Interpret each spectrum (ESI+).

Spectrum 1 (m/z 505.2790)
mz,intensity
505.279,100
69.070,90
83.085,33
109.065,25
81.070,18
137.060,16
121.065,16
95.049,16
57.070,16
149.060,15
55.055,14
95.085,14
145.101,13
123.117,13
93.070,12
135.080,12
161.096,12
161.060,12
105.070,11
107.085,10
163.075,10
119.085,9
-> Tentative composition C28H41O8+. Observed at 331 s.
Peak assignments: 55.055 C4H7+ | 57.070 C4H9+ | 69.070 C5H9+ | 81.070 C6H9+ | 83.085 C6H11+ | 93.070 C7H9+ | 95.049 C6H7O+ | 95.085 C7H11+ | 105.070 C8H9+ | 107.085 C8H11+ | 109.065 C7H9O+ | 119.085 C9H11+ | 121.065 C8H9O+ | 135.080 C9H11O+ | 137.060 C8H9O2+ | 145.101 C11H13+ | 149.060 C9H9O2+ | 161.060 C10H9O2+ | 161.096 C11H13O+ | 163.075 C10H11O2+ | 505.279 C28H41O8+ precursor

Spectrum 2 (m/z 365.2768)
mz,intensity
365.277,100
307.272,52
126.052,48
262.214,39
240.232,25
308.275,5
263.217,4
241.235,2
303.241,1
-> Lauramidopropyl betaine, CCCCCCCCCCCC(=O)NCCC[N+](C)(C)CC(=O)[O-] or a close isomer (C19H38N2O3, [M+Na]+). Class: Carboxylic acids and derivatives. Observed at 308 s.
Peak assignments: 126.052 C4H9NNaO2+ | 240.232 C15H30NO+ (loss of C4H8NNaO2) | 262.214 C15H29NNaO+ (loss of C4H9NO2) | 307.272 C17H36N2NaO+ (loss of C2H2O2) | 365.277 C19H38N2NaO3+ precursor
Possible structures for C19H38N2O3 [M+Na]+ (probability): Lauramidopropyl betaine, CCCCCCCCCCCC(=O)NCCC[N+](C)(C)CC(=O)[O-], p=0.93 | none of these, p=0.07

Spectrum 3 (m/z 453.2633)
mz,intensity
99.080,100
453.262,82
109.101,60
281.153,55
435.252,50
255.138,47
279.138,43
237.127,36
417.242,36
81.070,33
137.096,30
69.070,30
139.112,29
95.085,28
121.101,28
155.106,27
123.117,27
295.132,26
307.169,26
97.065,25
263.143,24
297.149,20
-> The ion is C28H37O5+. Observed at 316 s.
Peak assignments: 69.070 C5H9+ | 81.070 C6H9+ | 95.085 C7H11+ | 97.065 C6H9O+ | 99.080 C6H11O+ | 109.101 C8H13+ | 137.096 C9H13O+ | 139.112 C9H15O+ | 155.106 C9H15O2+ | 237.127 C17H17O+ | 255.138 C17H19O2+ (loss of C11H18O3) | 263.143 C19H19O+ (loss of C9H18O4) | 279.138 C19H19O2+ (loss of C9H18O3) | 281.153 C19H21O2+ (loss of C9H16O3) | 295.132 C19H19O3+ (loss of C9H18O2) | 297.149 C19H21O3+ (loss of C9H16O2) | 307.169 C21H23O2+ (loss of C7H14O3) | 417.242 C28H33O3+ (loss of 2 H2O) | 435.252 C28H35O4+ (loss of H2O) | 453.262 C28H37O5+ precursor

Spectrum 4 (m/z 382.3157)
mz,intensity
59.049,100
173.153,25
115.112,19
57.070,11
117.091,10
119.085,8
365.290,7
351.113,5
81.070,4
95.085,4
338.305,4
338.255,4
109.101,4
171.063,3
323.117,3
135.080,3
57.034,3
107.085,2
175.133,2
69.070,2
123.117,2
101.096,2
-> Ion C19H44NO6+, likely [M+NH4]+ of C19H40O6; structure open. Class: Organooxygen compounds. Observed at 350 s.
Peak assignments: 57.070 C4H9+ | 59.049 C3H7O+ | 81.070 C6H9+ | 95.085 C7H11+ | 115.112 C7H15O+ | 117.091 C6H13O2+ | 119.085 C9H11+ | 173.153 C10H21O2+ | 365.290 C19H41O6+ (loss of NH3)
Possible structures for C19H40O6 [M+NH4]+ (probability): 5,8,11,14-tetramethyl-4,7,10,13,16-pentaoxaicosan-2-ol, CCCCOCC(C)OCC(C)OCC(C)OCC(C)OCC(C)O, p=0.21 | CCCCOC(C)COC(C)COC(C)COC(C)COC(C)CO, p=0.10 | CC(C)COC(C)COC(C)COC(C)COC(C)COC(C)CO, p=0.06 | none of these, p=0.63

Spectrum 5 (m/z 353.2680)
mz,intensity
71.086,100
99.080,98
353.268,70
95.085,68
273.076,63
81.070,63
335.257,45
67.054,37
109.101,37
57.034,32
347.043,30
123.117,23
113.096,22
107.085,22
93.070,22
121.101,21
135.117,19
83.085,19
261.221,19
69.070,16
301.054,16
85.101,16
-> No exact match. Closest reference: FA 18:1;O2 ([M+H-H2O]+ 297.2424), shifted by +56.0262 (+C3H4O). Ion formula C21H37O4+. The link is tentative. Observed at 332 s.
Peak assignments: 67.054 C5H7+ | 69.070 C5H9+ | 71.086 C5H11+ | 81.070 C6H9+ | 83.085 C6H11+ | 85.101 C6H13+ | 93.070 C7H9+ | 95.085 C7H11+ | 99.080 C6H11O+ | 107.085 C8H11+ | 109.101 C8H13+ | 113.096 C7H13O+ | 135.117 C10H15+ | 261.221 C18H29O+ (loss of C3H8O3) | 335.257 C21H35O3+ (loss of H2O) | 353.268 C21H37O4+ precursor

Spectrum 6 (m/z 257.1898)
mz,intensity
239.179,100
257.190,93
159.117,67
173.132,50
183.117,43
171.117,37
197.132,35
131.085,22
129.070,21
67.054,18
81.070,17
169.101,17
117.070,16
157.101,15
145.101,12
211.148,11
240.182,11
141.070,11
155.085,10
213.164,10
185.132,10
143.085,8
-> The ion is C18H25O+. Observed at 302 s.
Peak assignments: 67.054 C5H7+ (loss of C13H18O) | 81.070 C6H9+ (loss of C12H16O) | 117.070 C9H9+ (loss of C9H16O) | 129.070 C10H9+ (loss of C8H16O) | 131.085 C10H11+ (loss of C8H14O) | 141.070 C11H9+ (loss of C7H16O) | 143.085 C11H11+ (loss of C7H14O) | 145.101 C11H13+ (loss of C7H12O) | 155.085 C12H11+ (loss of C6H14O) | 157.101 C12H13+ (loss of C6H12O) | 159.117 C12H15+ (loss of C6H10O) | 169.101 C13H13+ (loss of C5H12O) | 171.117 C13H15+ (loss of C5H10O) | 173.132 C13H17+ (loss of C5H8O) | 183.117 C14H15+ (loss of C4H10O) | 185.132 C14H17+ (loss of C4H8O) | 197.132 C15H17+ (loss of C3H8O) | 211.148 C16H19+ (loss of C2H6O) | 213.164 C16H21+ (loss of C2H4O) | 239.179 C18H23+ (loss of H2O) | 257.190 C18H25O+ precursor

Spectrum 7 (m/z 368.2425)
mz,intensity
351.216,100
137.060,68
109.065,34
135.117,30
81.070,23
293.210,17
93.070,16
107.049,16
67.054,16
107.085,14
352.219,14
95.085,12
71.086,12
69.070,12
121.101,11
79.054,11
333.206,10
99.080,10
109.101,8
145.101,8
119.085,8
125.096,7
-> The ion is C20H34NO5+. Observed at 346 s.
Peak assignments: 67.054 C5H7+ | 69.070 C5H9+ | 71.086 C5H11+ | 79.054 C6H7+ | 81.070 C6H9+ | 93.070 C7H9+ | 95.085 C7H11+ | 99.080 C6H11O+ | 107.049 C7H7O+ | 107.085 C8H11+ | 109.065 C7H9O+ | 109.101 C8H13+ | 119.085 C9H11+ | 125.096 C8H13O+ | 135.117 C10H15+ | 137.060 C8H9O2+ | 145.101 C11H13+ | 293.210 C18H29O3+ (loss of C2H5NO2) | 333.206 C20H29O4+ (loss of H2O + NH3) | 351.216 C20H31O5+ (loss of NH3)

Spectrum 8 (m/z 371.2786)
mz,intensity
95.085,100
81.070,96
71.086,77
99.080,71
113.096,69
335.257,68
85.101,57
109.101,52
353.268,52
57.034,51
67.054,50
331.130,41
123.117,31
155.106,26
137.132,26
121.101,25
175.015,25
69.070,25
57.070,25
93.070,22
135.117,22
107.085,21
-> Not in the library, but it fragments like FA 18:1;O2 offset by +56.0262 = +C3H4O. Formula C21H38O5, [M+H]+. The link is tentative. Observed at 338 s.
Peak assignments: 57.070 C4H9+ | 67.054 C5H7+ | 69.070 C5H9+ | 71.086 C5H11+ | 81.070 C6H9+ | 85.101 C6H13+ | 93.070 C7H9+ | 95.085 C7H11+ | 99.080 C6H11O+ | 107.085 C8H11+ | 109.101 C8H13+ | 113.096 C7H13O+ | 135.117 C10H15+ | 137.132 C10H17+ | 155.106 C9H15O2+ | 335.257 C21H35O3+ (loss of 2 H2O)

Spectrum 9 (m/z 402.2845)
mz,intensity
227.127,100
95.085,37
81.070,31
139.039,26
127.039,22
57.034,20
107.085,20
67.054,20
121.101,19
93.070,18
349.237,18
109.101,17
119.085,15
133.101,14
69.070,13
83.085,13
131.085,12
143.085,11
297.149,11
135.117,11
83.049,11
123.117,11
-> Ion C21H40NO6+, likely [M+NH4]+ of C21H36O6; structure open. Observed at 313 s.
Peak assignments: 57.034 C3H5O+ | 67.054 C5H7+ | 69.070 C5H9+ | 81.070 C6H9+ | 83.049 C5H7O+ | 83.085 C6H11+ | 93.070 C7H9+ | 95.085 C7H11+ | 107.085 C8H11+ | 109.101 C8H13+ | 119.085 C9H11+ | 127.039 C6H7O3+ | 131.085 C10H11+ | 133.101 C10H13+ | 135.117 C10H15+ | 139.039 C7H7O3+ | 143.085 C11H11+ | 227.127 C12H19O4+ (loss of C9H21NO2) | 349.237 C21H33O4+ (loss of 2 H2O + NH3)

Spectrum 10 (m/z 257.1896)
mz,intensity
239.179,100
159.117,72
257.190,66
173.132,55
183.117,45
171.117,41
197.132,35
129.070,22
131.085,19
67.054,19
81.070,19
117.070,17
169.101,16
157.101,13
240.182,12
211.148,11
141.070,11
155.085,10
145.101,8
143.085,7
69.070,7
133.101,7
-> The ion is C18H25O+. Observed at 342 s.
Peak assignments: 67.054 C5H7+ (loss of C13H18O) | 69.070 C5H9+ (loss of C13H16O) | 81.070 C6H9+ (loss of C12H16O) | 117.070 C9H9+ (loss of C9H16O) | 129.070 C10H9+ (loss of C8H16O) | 131.085 C10H11+ (loss of C8H14O) | 133.101 C10H13+ (loss of C8H12O) | 141.070 C11H9+ (loss of C7H16O) | 143.085 C11H11+ (loss of C7H14O) | 145.101 C11H13+ (loss of C7H12O) | 155.085 C12H11+ (loss of C6H14O) | 157.101 C12H13+ (loss of C6H12O) | 159.117 C12H15+ (loss of C6H10O) | 169.101 C13H13+ (loss of C5H12O) | 171.117 C13H15+ (loss of C5H10O) | 173.132 C13H17+ (loss of C5H8O) | 183.117 C14H15+ (loss of C4H10O) | 197.132 C15H17+ (loss of C3H8O) | 211.148 C16H19+ (loss of C2H6O) | 239.179 C18H23+ (loss of H2O) | 257.190 C18H25O+ precursor

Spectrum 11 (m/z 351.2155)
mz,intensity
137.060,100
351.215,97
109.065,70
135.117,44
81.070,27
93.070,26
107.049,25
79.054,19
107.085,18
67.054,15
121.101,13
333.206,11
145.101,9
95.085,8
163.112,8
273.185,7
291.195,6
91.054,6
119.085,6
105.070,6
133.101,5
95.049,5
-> The ion is C20H31O5+. Observed at 308 s.
Peak assignments: 67.054 C5H7+ | 79.054 C6H7+ | 81.070 C6H9+ | 91.054 C7H7+ | 93.070 C7H9+ | 95.049 C6H7O+ | 95.085 C7H11+ | 105.070 C8H9+ | 107.049 C7H7O+ | 107.085 C8H11+ | 109.065 C7H9O+ | 119.085 C9H11+ | 133.101 C10H13+ | 135.117 C10H15+ | 137.060 C8H9O2+ | 145.101 C11H13+ | 163.112 C11H15O+ (loss of C9H16O4) | 273.185 C18H25O2+ (loss of C2H6O3) | 291.195 C18H27O3+ (loss of C2H4O2) | 333.206 C20H29O4+ (loss of H2O) | 351.215 C20H31O5+ precursor

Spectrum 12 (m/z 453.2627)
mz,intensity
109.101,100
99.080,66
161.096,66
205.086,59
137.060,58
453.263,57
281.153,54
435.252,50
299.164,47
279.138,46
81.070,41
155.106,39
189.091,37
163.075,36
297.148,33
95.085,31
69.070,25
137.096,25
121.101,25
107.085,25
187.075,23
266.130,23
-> The ion is C28H37O5+. Observed at 351 s.
Peak assignments: 69.070 C5H9+ | 81.070 C6H9+ | 95.085 C7H11+ | 99.080 C6H11O+ | 107.085 C8H11+ | 109.101 C8H13+ | 137.060 C8H9O2+ | 137.096 C9H13O+ | 155.106 C9H15O2+ | 161.096 C11H13O+ | 163.075 C10H11O2+ | 187.075 C12H11O2+ | 189.091 C12H13O2+ | 205.086 C12H13O3+ | 266.130 C18H18O2+• | 279.138 C19H19O2+ (loss of C9H18O3) | 281.153 C19H21O2+ (loss of C9H16O3) | 297.148 C19H21O3+ (loss of C9H16O2) | 299.164 C19H23O3+ (loss of C9H14O2) | 435.252 C28H35O4+ (loss of H2O) | 453.263 C28H37O5+ precursor

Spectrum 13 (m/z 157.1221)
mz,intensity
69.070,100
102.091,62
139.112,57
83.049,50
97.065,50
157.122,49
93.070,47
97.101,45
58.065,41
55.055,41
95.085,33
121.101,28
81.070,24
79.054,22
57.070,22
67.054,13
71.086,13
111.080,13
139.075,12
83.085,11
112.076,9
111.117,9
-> Ion C9H17O2+, likely [M+H]+ of C9H16O2; structure open. Observed at 294 s.
Peak assignments: 55.055 C4H7+ (loss of C5H10O2) | 57.070 C4H9+ (loss of C5H8O2) | 67.054 C5H7+ (loss of C4H10O2) | 69.070 C5H9+ (loss of C4H8O2) | 71.086 C5H11+ (loss of C4H6O2) | 79.054 C6H7+ (loss of C3H10O2) | 81.070 C6H9+ (loss of C3H8O2) | 83.049 C5H7O+ (loss of C4H10O) | 83.085 C6H11+ (loss of C3H6O2) | 93.070 C7H9+ (loss of C2H8O2) | 95.085 C7H11+ (loss of C2H6O2) | 97.065 C6H9O+ (loss of C3H8O) | 97.101 C7H13+ (loss of C2H4O2) | 111.080 C7H11O+ (loss of C2H6O) | 111.117 C8H15+ (loss of CH2O2) | 139.112 C9H15O+ (loss of H2O) | 157.122 C9H17O2+ precursor

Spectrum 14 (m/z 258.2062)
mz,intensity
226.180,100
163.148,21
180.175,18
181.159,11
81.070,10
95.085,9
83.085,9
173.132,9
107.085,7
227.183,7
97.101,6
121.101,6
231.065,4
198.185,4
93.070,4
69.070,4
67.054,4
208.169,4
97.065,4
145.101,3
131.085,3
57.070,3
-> Ion C14H28NO3+, likely [M+H]+ of C14H27NO3; structure open. Class: Fatty Acyls. Observed at 320 s.
Peak assignments: 81.070 C6H9+ (loss of C8H19NO3) | 83.085 C6H11+ (loss of C8H17NO3) | 93.070 C7H9+ (loss of C7H19NO3) | 95.085 C7H11+ (loss of C7H17NO3) | 97.101 C7H13+ (loss of C7H15NO3) | 107.085 C8H11+ (loss of C6H17NO3) | 163.148 C12H19+ (loss of C2H9NO3) | 173.132 C13H17+ (loss of CH11NO3) | 180.175 C12H22N+ (loss of C2H6O3) | 181.159 C12H21O+ (loss of C2H7NO2) | 198.185 C12H24NO+ (loss of C2H4O2) | 226.180 C13H24NO2+ (loss of CH4O)
Possible structures for C14H27NO3 [M+H]+ (probability): COC(=O)CCCCCCCCCCCC(N)=O (in silico), p=0.09 | 14-amino-14-oxotetradecanoic acid, NC(=O)CCCCCCCCCCCCC(=O)O (in silico), p=0.03 | none of these, p=0.88

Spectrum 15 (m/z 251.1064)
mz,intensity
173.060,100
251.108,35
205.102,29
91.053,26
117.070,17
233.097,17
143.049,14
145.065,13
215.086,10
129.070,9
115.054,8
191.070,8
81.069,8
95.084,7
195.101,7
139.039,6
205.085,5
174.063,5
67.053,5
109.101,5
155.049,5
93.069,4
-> Ion C17H15O2+, likely [M+H]+ of C17H14O2; structure open. Class: Dihydrofurans. Observed at 347 s.
Peak assignments: 67.053 C5H7+ (loss of C12H8O2) | 115.054 C9H7+ (loss of C8H8O2) | 117.070 C9H9+ (loss of C8H6O2) | 129.070 C10H9+ (loss of C7H6O2) | 143.049 C10H7O+ (loss of C7H8O) | 145.065 C10H9O+ (loss of C7H6O) | 155.049 C11H7O+ (loss of C6H8O) | 173.060 C11H9O2+ (loss of C6H6) | 205.102 C16H13+ (loss of CH2O2) | 215.086 C17H11+ (loss of 2 H2O) | 251.108 C17H15O2+ precursor
Possible structures for C17H14O2 [M+H]+ (probability): Ralfuranone L, O=C1OCC(c2ccccc2)=C1Cc1ccccc1, p=0.29 | gymnoascolide A, O=C1OCC(Cc2ccccc2)=C1c1ccccc1, p=0.09 | 4-benzyl-2-phenyl-2H-furan-5-one, O=C1OC(c2ccccc2)C=C1Cc1ccccc1, p=0.04 | none of these, p=0.58

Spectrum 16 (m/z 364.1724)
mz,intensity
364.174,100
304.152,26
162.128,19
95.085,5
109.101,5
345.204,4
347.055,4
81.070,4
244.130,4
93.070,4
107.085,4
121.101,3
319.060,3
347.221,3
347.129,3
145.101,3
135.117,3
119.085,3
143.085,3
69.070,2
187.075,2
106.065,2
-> The ion is C17H27NNaO6+. Another ion of the same compound would help confirm this. Observed at 303 s.
Peak assignments: 69.070 C5H9+ | 81.070 C6H9+ | 93.070 C7H9+ | 95.085 C7H11+ | 106.065 C7H8N+ | 107.085 C8H11+ | 109.101 C8H13+ | 119.085 C9H11+ | 135.117 C10H15+ | 143.085 C11H11+ | 145.101 C11H13+ | 162.128 C11H16N+ | 187.075 C12H11O2+ (loss of C5H16NNaO4) | 244.130 C13H19NNaO2+ (loss of C4H8O4) | 304.152 C15H23NNaO4+ (loss of C2H4O2) | 364.174 C17H27NNaO6+ precursor

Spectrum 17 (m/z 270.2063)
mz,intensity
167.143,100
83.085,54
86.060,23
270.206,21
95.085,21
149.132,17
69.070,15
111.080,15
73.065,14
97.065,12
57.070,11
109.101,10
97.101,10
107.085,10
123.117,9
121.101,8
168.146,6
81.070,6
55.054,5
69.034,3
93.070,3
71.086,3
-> The ion is C15H28NO3+. Observed at 322 s.
Peak assignments: 55.054 C4H7+ | 57.070 C4H9+ | 69.070 C5H9+ | 73.065 C4H9O+ (loss of C11H19NO2) | 81.070 C6H9+ (loss of C9H19NO3) | 83.085 C6H11+ (loss of C9H17NO3) | 86.060 C4H8NO+ (loss of C11H20O2) | 95.085 C7H11+ (loss of C8H17NO3) | 97.065 C6H9O+ (loss of C9H19NO2) | 97.101 C7H13+ (loss of C8H15NO3) | 107.085 C8H11+ (loss of C7H17NO3) | 109.101 C8H13+ (loss of C7H15NO3) | 111.080 C7H11O+ (loss of C8H17NO2) | 149.132 C11H17+ (loss of C4H11NO3) | 167.143 C11H19O+ (loss of C4H9NO2) | 270.206 C15H28NO3+ precursor

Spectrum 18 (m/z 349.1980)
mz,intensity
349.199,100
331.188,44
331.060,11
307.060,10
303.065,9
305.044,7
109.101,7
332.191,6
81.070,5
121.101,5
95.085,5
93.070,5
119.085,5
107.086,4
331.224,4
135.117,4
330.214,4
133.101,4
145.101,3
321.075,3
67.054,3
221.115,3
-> Ion C18H30NaO5+, likely [M+Na]+ of C18H30O5; structure open. Observed at 323 s.
Peak assignments: 67.054 C5H7+ | 81.070 C6H9+ | 93.070 C7H9+ | 95.085 C7H11+ | 107.086 C8H11+ | 109.101 C8H13+ | 119.085 C9H11+ | 133.101 C10H13+ | 135.117 C10H15+ | 145.101 C11H13+ | 221.115 C11H18NaO3+ (loss of C7H12O2) | 331.188 C18H28NaO4+ (loss of H2O) | 349.199 C18H30NaO5+ precursor

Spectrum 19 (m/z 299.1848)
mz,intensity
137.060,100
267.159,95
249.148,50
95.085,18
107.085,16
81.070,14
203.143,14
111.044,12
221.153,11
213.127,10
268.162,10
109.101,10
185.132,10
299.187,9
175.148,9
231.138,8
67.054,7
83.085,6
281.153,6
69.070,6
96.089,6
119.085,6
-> Ion C16H27O5+, likely [M+H]+ of C16H26O5; structure open. Observed at 317 s.
Peak assignments: 67.054 C5H7+ | 69.070 C5H9+ | 81.070 C6H9+ | 83.085 C6H11+ | 95.085 C7H11+ | 107.085 C8H11+ (loss of C8H16O5) | 109.101 C8H13+ (loss of C8H14O5) | 111.044 C6H7O2+ (loss of C10H20O3) | 119.085 C9H11+ (loss of C7H16O5) | 137.060 C8H9O2+ (loss of C8H18O3) | 175.148 C13H19+ (loss of C3H8O5) | 185.132 C14H17+ (loss of C2H10O5) | 203.143 C14H19O+ (loss of C2H8O4) | 213.127 C15H17O+ (loss of CH10O4) | 221.153 C14H21O2+ (loss of C2H6O3) | 231.138 C15H19O2+ (loss of CH8O3) | 249.148 C15H21O3+ (loss of CH6O2) | 267.159 C15H23O4+ (loss of CH4O) | 299.187 C16H27O5+ precursor
Possible structures for C16H26O5 [M+H]+ (probability): 9-(2-methoxy-3,4-dimethyl-5-oxofuran-2-yl)nonanoic acid, COC1(CCCCCCCCC(=O)O)OC(=O)C(C)=C1C (in silico), p=0.13 | none of these, p=0.87

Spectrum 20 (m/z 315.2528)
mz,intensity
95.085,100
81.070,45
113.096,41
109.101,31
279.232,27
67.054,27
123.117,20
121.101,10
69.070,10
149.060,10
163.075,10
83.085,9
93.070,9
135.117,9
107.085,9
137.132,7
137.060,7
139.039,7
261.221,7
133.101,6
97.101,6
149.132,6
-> Ion C18H35O4+, likely [M+H]+ of C18H34O4; structure open. Class: Fatty Acyls. Observed at 315 s.
Peak assignments: 67.054 C5H7+ | 69.070 C5H9+ | 81.070 C6H9+ | 83.085 C6H11+ | 93.070 C7H9+ | 95.085 C7H11+ | 97.101 C7H13+ | 107.085 C8H11+ | 109.101 C8H13+ | 113.096 C7H13O+ | 133.101 C10H13+ (loss of C8H22O4) | 135.117 C10H15+ (loss of C8H20O4) | 137.060 C8H9O2+ (loss of C10H26O2) | 137.132 C10H17+ (loss of C8H18O4) | 149.132 C11H17+ (loss of C7H18O4) | 261.221 C18H29O+ (loss of 3 H2O) | 279.232 C18H31O2+ (loss of 2 H2O)

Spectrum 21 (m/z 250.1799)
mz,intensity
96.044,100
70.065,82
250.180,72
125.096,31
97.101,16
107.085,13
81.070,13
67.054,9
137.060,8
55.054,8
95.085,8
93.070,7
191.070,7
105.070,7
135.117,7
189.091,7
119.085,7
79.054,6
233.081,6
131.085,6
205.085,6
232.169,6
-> Ion C15H24NO2+, likely [M+H]+ of C15H23NO2; structure open. Class: Organooxygen compounds. Observed at 335 s.
Peak assignments: 55.054 C4H7+ (loss of C11H17NO2) | 67.054 C5H7+ (loss of C10H17NO2) | 70.065 C4H8N+ (loss of C11H16O2) | 79.054 C6H7+ (loss of C9H17NO2) | 81.070 C6H9+ (loss of C9H15NO2) | 93.070 C7H9+ (loss of C8H15NO2) | 95.085 C7H11+ (loss of C8H13NO2) | 96.044 C5H6NO+ (loss of C10H18O) | 97.101 C7H13+ (loss of C8H11NO2) | 105.070 C8H9+ (loss of C7H15NO2) | 107.085 C8H11+ (loss of C7H13NO2) | 119.085 C9H11+ (loss of C6H13NO2) | 125.096 C8H13O+ (loss of C7H11NO) | 131.085 C10H11+ (loss of C5H13NO2) | 135.117 C10H15+ (loss of C5H9NO2) | 137.060 C8H9O2+ (loss of C7H15N) | 232.169 C15H22NO+ (loss of H2O) | 250.180 C15H24NO2+ precursor
Possible structures for C15H23NO2 [M+H]+ (probability): 1-(2,3-dihydro-1H-pyrrol-1-yl)-2-methyldec-8-ene-1,3-dione, CC=CCCCCC(=O)C(C)C(=O)N1C=CCC1, p=0.51 | none of these, p=0.49

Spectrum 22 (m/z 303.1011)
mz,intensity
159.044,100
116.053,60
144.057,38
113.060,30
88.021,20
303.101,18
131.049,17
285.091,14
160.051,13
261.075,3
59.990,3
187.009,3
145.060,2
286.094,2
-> Ion C20H15O3+, likely [M+H]+ of C20H14O3; structure open. Observed at 347 s.
Peak assignments: 131.049 C9H7O+ (loss of C11H8O2) | 144.057 C10H8O+• | 159.044 C10H7O2+ (loss of C10H8O) | 160.051 C10H8O2+• | 285.091 C20H13O2+ (loss of H2O) | 303.101 C20H15O3+ precursor
Possible structures for C20H14O3 [M+H]+ (probability): 1-(2-hydroxynaphthalen-1-yl)naphthalene-2,7-diol, Oc1ccc2ccc(O)c(-c3c(O)ccc4ccccc34)c2c1, p=0.11 | 5-(5-hydroxynaphthalen-1-yl)oxynaphthalen-1-ol, Oc1cccc2c(Oc3cccc4c(O)cccc34)cccc12, p=0.05 | 1-(2-hydroxynaphthalen-1-yl)naphthalene-2,6-diol, Oc1ccc2c(-c3c(O)ccc4ccccc34)c(O)ccc2c1 (in silico), p=0.03 | none of these, p=0.81

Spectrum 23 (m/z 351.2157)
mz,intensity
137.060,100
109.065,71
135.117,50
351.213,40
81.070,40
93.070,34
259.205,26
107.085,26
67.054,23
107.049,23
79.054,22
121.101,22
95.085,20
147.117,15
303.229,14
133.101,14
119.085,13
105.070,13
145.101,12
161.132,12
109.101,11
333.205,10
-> The ion is C20H31O5+. Observed at 347 s.
Peak assignments: 67.054 C5H7+ | 79.054 C6H7+ | 81.070 C6H9+ | 93.070 C7H9+ | 95.085 C7H11+ | 105.070 C8H9+ | 107.049 C7H7O+ | 107.085 C8H11+ | 109.065 C7H9O+ | 109.101 C8H13+ | 119.085 C9H11+ | 133.101 C10H13+ | 135.117 C10H15+ | 137.060 C8H9O2+ | 145.101 C11H13+ | 147.117 C11H15+ | 161.132 C12H17+ (loss of C8H14O5) | 259.205 C18H27O+ (loss of C2H4O4) | 333.205 C20H29O4+ (loss of H2O) | 351.213 C20H31O5+ precursor

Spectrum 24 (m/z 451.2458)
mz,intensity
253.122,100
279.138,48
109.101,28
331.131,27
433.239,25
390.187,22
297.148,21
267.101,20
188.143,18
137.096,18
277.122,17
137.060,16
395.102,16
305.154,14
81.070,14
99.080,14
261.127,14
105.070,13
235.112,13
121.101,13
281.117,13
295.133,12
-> The ion is C28H35O5+. Observed at 323 s.
Peak assignments: 81.070 C6H9+ | 99.080 C6H11O+ | 105.070 C8H9+ | 109.101 C8H13+ | 137.060 C8H9O2+ | 137.096 C9H13O+ | 235.112 C17H15O+ | 253.122 C17H17O2+ (loss of C11H18O3) | 261.127 C19H17O+ (loss of C9H18O4) | 267.101 C17H15O3+ (loss of C11H20O2) | 277.122 C19H17O2+ (loss of C9H18O3) | 279.138 C19H19O2+ (loss of C9H16O3) | 281.117 C18H17O3+ (loss of C10H18O2) | 295.133 C19H19O3+ (loss of C9H16O2) | 297.148 C19H21O3+ (loss of C9H14O2) | 305.154 C21H21O2+ (loss of C7H14O3)

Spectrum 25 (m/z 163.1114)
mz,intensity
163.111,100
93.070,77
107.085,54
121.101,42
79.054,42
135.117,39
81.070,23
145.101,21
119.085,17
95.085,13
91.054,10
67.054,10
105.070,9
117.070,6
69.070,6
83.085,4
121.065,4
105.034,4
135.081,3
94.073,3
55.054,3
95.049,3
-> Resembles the [M+H-H2O]+ spectrum of 3-(2-methylpropyl)-3a,4,5,6-tetrahydro-2-benzofuran-1(3h)-one (CC(C)CC1OC(=O)C2=CCCCC21, m/z 177.1274); the precursor differs by -CH2. That gives C11H15O+. The scaffold is a hypothesis. Observed at 324 s.
Peak assignments: 55.054 C4H7+ (loss of C7H8O) | 67.054 C5H7+ (loss of C6H8O) | 69.070 C5H9+ (loss of C6H6O) | 79.054 C6H7+ (loss of C5H8O) | 81.070 C6H9+ (loss of C5H6O) | 83.085 C6H11+ (loss of C5H4O) | 91.054 C7H7+ (loss of C4H8O) | 93.070 C7H9+ (loss of C4H6O) | 95.049 C6H7O+ (loss of C5H8) | 95.085 C7H11+ (loss of C4H4O) | 105.070 C8H9+ (loss of C3H6O) | 107.085 C8H11+ (loss of C3H4O) | 117.070 C9H9+ (loss of C2H6O) | 119.085 C9H11+ (loss of C2H4O) | 121.065 C8H9O+ (loss of C3H6) | 135.081 C9H11O+ (loss of C2H4) | 135.117 C10H15+ (loss of CO) | 145.101 C11H13+ (loss of H2O) | 163.111 C11H15O+ precursor

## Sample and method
Organism: Alternaria
Instrument: Q Exactive
Sample: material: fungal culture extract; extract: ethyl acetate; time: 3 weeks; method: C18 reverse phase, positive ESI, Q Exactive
Dataset: Chemical and Genetic Fungal Diversity
